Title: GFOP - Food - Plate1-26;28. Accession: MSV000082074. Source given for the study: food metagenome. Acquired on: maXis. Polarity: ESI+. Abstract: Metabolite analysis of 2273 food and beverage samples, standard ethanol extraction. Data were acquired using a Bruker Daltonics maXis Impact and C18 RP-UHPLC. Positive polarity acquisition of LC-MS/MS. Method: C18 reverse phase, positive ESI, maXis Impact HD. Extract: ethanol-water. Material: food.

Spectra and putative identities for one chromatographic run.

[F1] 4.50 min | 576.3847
147.115 ... 4 C11H15+
157.099 ... 5 C12H13+
213.161 ... 5 C16H21+
253.193 ... 23 C19H25+
254.196 ... 4
255.209 ... 6 C19H27+
271.203 ... 36 C19H27O+
272.206 ... 6
415.318 ... 9 C27H43O3+
576.384 ... 100 precursor
Annotation: Ion formula C33H54NO7+; adduct and structure open.

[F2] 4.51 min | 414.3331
147.113 ... 13
161.130 ... 59 C12H17+
213.161 ... 21 C16H21+
253.193 ... 16 C19H25+
255.210 ... 36 C19H27+
271.202 ... 12 C19H27O+
273.219 ... 61 C19H29O+
398.339 ... 34
412.316 ... 12
414.334 ... 100 precursor
Annotation: Ion formula C27H44NO2+; adduct and structure open. Class: Steroids and steroid derivatives. Possibly formed in the source.

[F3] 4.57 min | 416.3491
126.126 ... 2 C8H16N+
147.115 ... 3 C11H15+
161.131 ... 17 C12H17+
255.208 ... 12 C19H27+
273.220 ... 19 C19H29O+
274.222 ... 4
398.339 ... 16 C27H44NO+ loss of H2O
399.343 ... 5
414.334 ... 5
416.349 ... 100 precursor
Annotation: Formula C27H45NO2, ion [M+H]+. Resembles Tomatidine (CC1CCC2(NC1)OC1CC3C4CCC5CC(O)CCC5(C)C4CCC3(C)C1C2C) but not peak for peak; possibly an isomer. Compound class: Lipids and lipid-like molecules / Steroids and steroid derivatives.

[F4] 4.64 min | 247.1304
144.055 ... 10
145.063 ... 100 C10H9O+
147.082 ... 7 C10H11O+
159.078 ... 27 C11H11O+ loss of C4H8O2
163.074 ... 17 C10H11O2+ loss of C5H8O
172.085 ... 14
173.058 ... 8 C11H9O2+ loss of C4H10O
173.094 ... 15 C12H13O+ loss of C3H6O2
186.103 ... 11
201.125 ... 12 C14H17O+ loss of CH2O2
Annotation: Ion formula C15H19O3+; adduct and structure open.

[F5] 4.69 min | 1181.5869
129.053 ... 34 C6H9O3+
147.064 ... 62 C6H11O4+
255.209 ... 55 C19H27+
273.219 ... 100 C19H29O+
274.223 ... 19
309.116 ... 30 C12H21O9+
417.333 ... 61 C27H45O3+
1019.535 ... 35 C50H83O21+
1020.539 ... 19
1181.587 ... 70 precursor
Annotation: Ion formula C56H93O26+; adduct and structure open. Class: Steroids and steroid derivatives.

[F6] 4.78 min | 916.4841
145.048 ... 6 C6H9O4+
163.058 ... 5 C6H11O5+
253.193 ... 8 C19H25+
412.318 ... 8 C27H42NO2+
430.328 ... 11 C27H44NO3+
431.332 ... 3
592.381 ... 3 C33H54NO8+
898.476 ... 6 C45H72NO17+ loss of H2O
899.476 ... 3
916.483 ... 100 precursor
Annotation: Likely formula C45H73NO18 ([M+H]+, ion C45H74NO18+). Class: Steroids and steroid derivatives.
Candidates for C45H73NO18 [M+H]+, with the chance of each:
- CC1CNC2(OC3CC4C5CC=C6CC(OC7OC(CO)C(OC8OC(CO)C(O)C(O)C8OC8OC(CO)C(O)C(O)C8O)C(O)C7O)CCC6(C)C5CCC4(C)C3C2C)C(O)C1 (in silico) (0.08)
- CC1CNC2(OC3CC4C5CC=C6CC(OC7OC(CO)C(O)C(OC8OC(CO)C(O)C(O)C8O)C7OC7OC(CO)C(O)C(O)C7O)CCC6(C)C5CCC4(C)C3C2C)C(O)C1 (in silico) (0.04)
- none of these (0.88)

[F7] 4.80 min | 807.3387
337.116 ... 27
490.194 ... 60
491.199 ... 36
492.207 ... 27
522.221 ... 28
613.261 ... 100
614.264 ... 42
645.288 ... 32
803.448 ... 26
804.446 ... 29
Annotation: Likely formula C41H50N4O13 ([M+H]+, ion C41H51N4O13+). Class: Tetrapyrroles and derivatives.
Candidates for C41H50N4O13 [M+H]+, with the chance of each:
- C=CC1=C(C)C(Cc2[nH]c(C3c4[nH]c(Cc5[nH]c(C=O)c(C)c5CCOC5OC(CO)C(O)C(O)C5O)c(C)c4C(=O)C3C(=O)OC)c(CCC(=O)O)c2C)NC1=O (0.50)
- none of these (0.50)

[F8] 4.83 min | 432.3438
140.105 ... 15 C8H14NO+
147.116 ... 8 C11H15+
161.131 ... 29 C12H17+
255.209 ... 22 C19H27+
256.212 ... 7
273.219 ... 47 C19H29O+
274.223 ... 10
414.334 ... 56 C27H44NO2+ loss of H2O
415.337 ... 19
432.344 ... 100 precursor
Annotation: Likely formula C27H45NO3 ([M+H]+, ion C27H46NO3+). Class: Steroids and steroid derivatives.
Candidates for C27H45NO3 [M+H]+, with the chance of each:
- CC1CNC2(OC3CC4C5CCC6CC(O)CCC6(C)C5CCC4(C)C3C2C)C(O)C1 (0.09)
- CC1CNC2C(C)C3C(CC4C5CCC6CC(O)CCC6(C)C5CCC43C)OC2(O)C1 (0.04)
- CC1CNC2(CC1O)OC1CC3C4CCC5CC(O)CCC5(C)C4CCC3(C)C1C2C (0.04)
- none of these (0.83)

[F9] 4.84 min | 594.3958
140.105 ... 6 C8H14NO+
161.131 ... 7 C12H17+
255.209 ... 25 C19H27+
256.211 ... 5
273.074 ... 4 C15H13O5+
273.219 ... 5 C19H29O+
435.272 ... 10 C25H39O6+
576.384 ... 31 C33H54NO7+ loss of H2O
577.387 ... 13
594.395 ... 100 precursor
Annotation: Likely formula C33H55NO8 ([M+H]+, ion C33H56NO8+). Class: Steroids and steroid derivatives.
Candidates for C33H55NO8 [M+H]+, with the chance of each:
- CC1CNC2(OC3CC4C5CCC6CC(OC7OC(CO)C(O)C(O)C7O)CCC6(C)C5CCC4(C)C3C2C)C(O)C1 (in silico) (0.18)
- none of these (0.82)

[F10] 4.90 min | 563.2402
315.191 ... 13
423.077 ... 7
441.087 ... 5
477.242 ... 16 C24H38NaO8+ loss of C3H2O3
478.247 ... 4
501.245 ... 5 C26H38NaO8+ loss of CH2O3
519.252 ... 63 C26H40NaO9+ loss of CO2
520.255 ... 20
521.262 ... 4
563.242 ... 100 precursor
Annotation: Likely formula C27H40O11 ([M+Na]+, ion C27H40NaO11+).

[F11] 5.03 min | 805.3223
287.139 ... 14
325.117 ... 12 C18H17N2O4+
357.142 ... 12
446.168 ... 11
458.168 ... 41
459.168 ... 13
490.195 ... 13
611.245 ... 100
612.248 ... 43
643.272 ... 23
Annotation: Tentative: Ep-PxB-5 (C41H48N4O13, [M+H]+), C=CC1=C(C)C(=Cc2[nH]c(C3c4[nH]c(Cc5[nH]c(C=O)c(C)c5CCOC5OC(CO)C(O)C(O)C5O)c(C)c4C(=O)C3C(=O)OC)c(CCC(=O)O)c2C)NC1=O, or a close isomer.

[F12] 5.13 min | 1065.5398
145.048 ... 26 C6H9O4+
163.059 ... 36 C6H11O5+
255.209 ... 12 C19H27+
273.219 ... 49 C19H29O+
325.111 ... 13 C12H21O10+
417.333 ... 100 C27H45O3+
418.336 ... 30
579.385 ... 38
580.388 ... 14
903.490 ... 10 C45H75O18+
Annotation: Ion formula C51H85O23+; adduct and structure open. Class: Steroids and steroid derivatives.

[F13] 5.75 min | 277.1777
115.054 ... 7 C9H7+
117.069 ... 40 C9H9+
137.058 ... 37 C8H9O2+
143.047 ... 14 C10H7O+
145.064 ... 100 C10H9O+
146.069 ... 6
161.061 ... 5
162.065 ... 35
175.075 ... 8 C11H11O2+
177.089 ... 59 C11H13O2+
Annotation: [M+H-H2O]+, C17H26O4, C(O)(CCCCC)CC(=O)CCc1ccc(O)c(OC)c1, 6-Gingerol [level 2]. (Benzenoids / Phenols)

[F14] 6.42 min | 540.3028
86.096 ... 8 C5H12N+
104.106 ... 8 C5H14NO+
146.980 ... 100 C2H5NaO4P+
240.099 ... 12
335.256 ... 77
336.260 ... 23
357.238 ... 8
481.230 ... 66 C23H39NaO7P+ loss of C3H9N
482.232 ... 17
540.302 ... 29
Annotation: Likely formula C26H48NO7P ([M+Na]+, ion C26H48NNaO7P+). Class: Glycerophospholipids.

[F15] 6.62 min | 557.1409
147.042 ... 4
153.016 ... 7 C7H5O4+
165.017 ... 100 C8H5O4+
166.019 ... 10
183.028 ... 11 C8H7O5+
191.032 ... 4
273.073 ... 25 C15H13O5+
274.078 ... 4
285.074 ... 36 C16H13O5+
286.073 ... 7
Annotation: Ion formula C31H25O10+; adduct and structure open.

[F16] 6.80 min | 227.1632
95.083 ... 16 C7H11+
97.064 ... 15 C6H9O+
111.044 ... 43 C6H7O2+
125.059 ... 100 C7H9O2+
135.079 ... 23
135.115 ... 16 C10H15+ loss of C3H8O3
138.065 ... 10
145.098 ... 13
163.111 ... 18 C11H15O+ loss of C2H8O2
181.121 ... 40 C11H17O2+ loss of C2H6O
Annotation: Likely formula C13H22O3 ([M+H]+, ion C13H23O3+).

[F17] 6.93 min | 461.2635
95.085 ... 9 C7H11+
98.983 ... 11 H4O4P+
109.100 ... 7 C8H13+
121.100 ... 8 C9H13+
127.014 ... 15 C2H8O4P+
135.116 ... 7 C10H15+
155.009 ... 9 C3H8O5P+
201.051 ... 6 C5H14O6P+
335.256 ... 100 C21H35O3+
336.259 ... 25
Annotation: Likely formula C23H41O7P ([M+H]+, ion C23H42O7P+). Class: Glycerophospholipids.
Candidates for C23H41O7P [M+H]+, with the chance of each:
- CCC=CCC=CCC=CCCCCCCCC(=O)OCC(O)COP(=O)(O)OCC (0.44)
- CCC=CCC=CCC=CCCCCCCCC(=O)OC(CO)COP(=O)(O)OCC (in silico) (0.04)
- none of these (0.52)

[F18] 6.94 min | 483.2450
95.084 ... 7
109.100 ... 7 C8H13+
121.100 ... 8
148.996 ... 100 C2H7NaO4P+
218.993 ... 6
317.179 ... 8
335.189 ... 8
335.257 ... 76
336.259 ... 18
483.246 ... 38 precursor
Annotation: Likely formula C23H41O7P ([M+Na]+, ion C23H41NaO7P+). Class: Glycerophospholipids.
Candidates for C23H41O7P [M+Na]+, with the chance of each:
- CCC=CCC=CCC=CCCCCCCCC(=O)OCC(O)COP(=O)(O)OCC (0.43)
- CCC=CCC=CCC=CCCCCCCCC(=O)OC(CO)COP(=O)(O)OCC (in silico) (0.03)
- none of these (0.54)

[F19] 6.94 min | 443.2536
79.054 ... 2
93.070 ... 3
98.983 ... 22 H4O4P+
145.101 ... 2
155.009 ... 100 C3H8O5P+
156.010 ... 2
160.074 ... 4
183.040 ... 43 C5H12O5P+
184.046 ... 2
261.223 ... 7
Annotation: Ion formula C23H40O6P+; adduct and structure open. Another ion of the same compound would help confirm this.

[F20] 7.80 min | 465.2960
98.983 ... 8 H4O4P+
121.101 ... 5 C9H13+
127.016 ... 11
135.116 ... 9 C10H15+
155.009 ... 10 C3H8O5P+
183.039 ... 6 C5H12O5P+
201.049 ... 4
337.272 ... 7 C21H37O3+
339.287 ... 100 C21H39O3+
340.291 ... 25
Annotation: Likely formula C23H45O7P ([M+H]+, ion C23H46O7P+). Class: Glycerophospholipids.
Candidates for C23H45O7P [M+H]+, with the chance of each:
- CCCCCCCCC=CCCCCCCCC(=O)OCC(O)COP(=O)(O)OCC (0.48)
- CCCCCCCCC=CCCCCCCCC(=O)OCC(O)COP(=O)(OC)OC (0.19)
- none of these (0.33)

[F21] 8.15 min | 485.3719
132.080 ... 2
133.100 ... 7 C10H13+
160.075 ... 100 C10H10NO+
161.079 ... 11
177.101 ... 6 C10H13N2O+
337.200 ... 2
467.358 ... 4 C30H47N2O2+ loss of H2O
468.348 ... 5 C30H46NO3+ loss of NH3
469.345 ... 2
485.372 ... 3 precursor
Annotation: Likely formula C30H48N2O3 ([M+H]+, ion C30H49N2O3+). Class: Indoles and derivatives.

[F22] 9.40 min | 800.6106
123.117 ... 4 C9H15+
184.071 ... 4
263.238 ... 6 C18H31O+
306.279 ... 8 C20H36NO+
367.376 ... 3
397.366 ... 4
659.596 ... 100 C43H79O4+
660.595 ... 56
661.603 ... 10
662.610 ... 4
Annotation: Level 3: PE 40:2 | C45H86NO8P | [M+H]+.

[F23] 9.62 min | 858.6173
184.072 ... 9
263.236 ... 7 C18H31O+
283.020 ... 5
337.273 ... 5 C21H37O3+
350.270 ... 7 C21H36NO3+
411.379 ... 7 C26H51O3+
412.389 ... 3
673.613 ... 100 C44H81O4+
674.614 ... 59 C40H85NO4P+
675.620 ... 18
Annotation: Lipid: PS 41:2 (C47H88NO10P, [M+H]+). Sum composition; the individual chains are not resolved.

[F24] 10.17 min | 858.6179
184.074 ... 5
263.239 ... 5
283.026 ... 4
337.269 ... 4 C21H37O3+
350.266 ... 8 C21H36NO3+
411.383 ... 7 C26H51O3+
673.612 ... 100 C44H81O4+
674.615 ... 48
675.618 ... 12
676.620 ... 4
Annotation: phosphatidylserine; PS 41:2; C47H88NO10P; [M+H]+.

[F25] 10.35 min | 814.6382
184.073 ... 100
185.072 ... 8
425.398 ... 2
687.629 ... 26 C45H83O4+
688.630 ... 10
689.628 ... 5
811.609 ... 2
814.637 ... 12 precursor
Annotation: Likely formula C46H88NO8P ([M+H]+, ion C46H89NO8P+). Class: Glycerophospholipids.
